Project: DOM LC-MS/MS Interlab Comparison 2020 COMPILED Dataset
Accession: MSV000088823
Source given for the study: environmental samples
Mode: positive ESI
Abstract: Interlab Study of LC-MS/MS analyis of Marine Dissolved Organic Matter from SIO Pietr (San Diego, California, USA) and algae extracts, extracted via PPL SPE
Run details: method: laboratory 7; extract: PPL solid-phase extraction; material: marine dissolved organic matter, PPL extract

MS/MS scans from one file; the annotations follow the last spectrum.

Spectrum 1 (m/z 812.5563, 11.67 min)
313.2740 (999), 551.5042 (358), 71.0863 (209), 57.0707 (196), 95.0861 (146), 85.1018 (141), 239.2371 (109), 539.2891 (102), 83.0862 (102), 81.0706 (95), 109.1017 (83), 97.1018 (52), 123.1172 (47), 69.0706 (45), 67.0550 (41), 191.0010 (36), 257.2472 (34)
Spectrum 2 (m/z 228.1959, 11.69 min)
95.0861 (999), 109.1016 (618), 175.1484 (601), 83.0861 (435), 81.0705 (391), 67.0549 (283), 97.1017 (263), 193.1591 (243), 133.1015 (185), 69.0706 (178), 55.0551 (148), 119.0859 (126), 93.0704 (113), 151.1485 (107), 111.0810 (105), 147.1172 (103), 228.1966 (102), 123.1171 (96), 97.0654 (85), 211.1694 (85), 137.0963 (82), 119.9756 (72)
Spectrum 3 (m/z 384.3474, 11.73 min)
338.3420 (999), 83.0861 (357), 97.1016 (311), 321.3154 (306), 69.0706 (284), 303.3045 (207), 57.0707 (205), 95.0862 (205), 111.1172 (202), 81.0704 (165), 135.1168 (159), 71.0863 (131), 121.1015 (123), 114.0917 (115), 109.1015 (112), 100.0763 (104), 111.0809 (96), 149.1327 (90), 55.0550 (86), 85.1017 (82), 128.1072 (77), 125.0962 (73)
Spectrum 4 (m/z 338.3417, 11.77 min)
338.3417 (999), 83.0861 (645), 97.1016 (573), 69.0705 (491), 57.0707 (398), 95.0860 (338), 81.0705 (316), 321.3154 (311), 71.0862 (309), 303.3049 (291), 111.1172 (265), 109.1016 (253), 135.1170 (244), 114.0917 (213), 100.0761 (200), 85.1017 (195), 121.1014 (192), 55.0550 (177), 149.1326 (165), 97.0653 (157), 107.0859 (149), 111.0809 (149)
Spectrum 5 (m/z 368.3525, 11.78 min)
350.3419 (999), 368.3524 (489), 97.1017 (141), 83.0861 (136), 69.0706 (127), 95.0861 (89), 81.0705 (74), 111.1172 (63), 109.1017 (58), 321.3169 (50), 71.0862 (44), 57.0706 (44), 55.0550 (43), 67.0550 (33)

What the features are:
1 (812.5563): SQDG 16:0_16:0, C41H78O12S, [M+NH4]+; sulfoquinovosyldiacylglycerol by its class-specific fragments.
2 (228.1959): The ion is C13H26NO2+.
3 (384.3474): C23H46NO3+; most likely C23H45NO3 as [M+H]+. No structure assigned.
Ranked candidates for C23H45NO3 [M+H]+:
  23-amino-23-oxotricosanoic acid, NC(=O)CCCCCCCCCCCCCCCCCCCCCC(=O)O 14%
  none of these 86%
4 (338.3417): Fragments: 97.1016 C7H13+, 83.0861 C6H11+. The ion is C22H44NO+. Likely class: Fatty Acyls.
5 (368.3525): C23H46NO2+; most likely C23H45NO2 as [M+H]+. No structure assigned.
Ranked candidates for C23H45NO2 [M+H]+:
  4-(2-aminoethyl)-7-(3-methylbutyl)hexadec-9-enoic acid, CCCCCCC=CCC(CCC(C)C)CCC(CCN)CCC(=O)O 10%
  4-(2-aminoethyl)-7-pentylhexadec-9-enoic acid, CCCCCCC=CCC(CCCCC)CCC(CCN)CCC(=O)O 5%
  none of these 85%
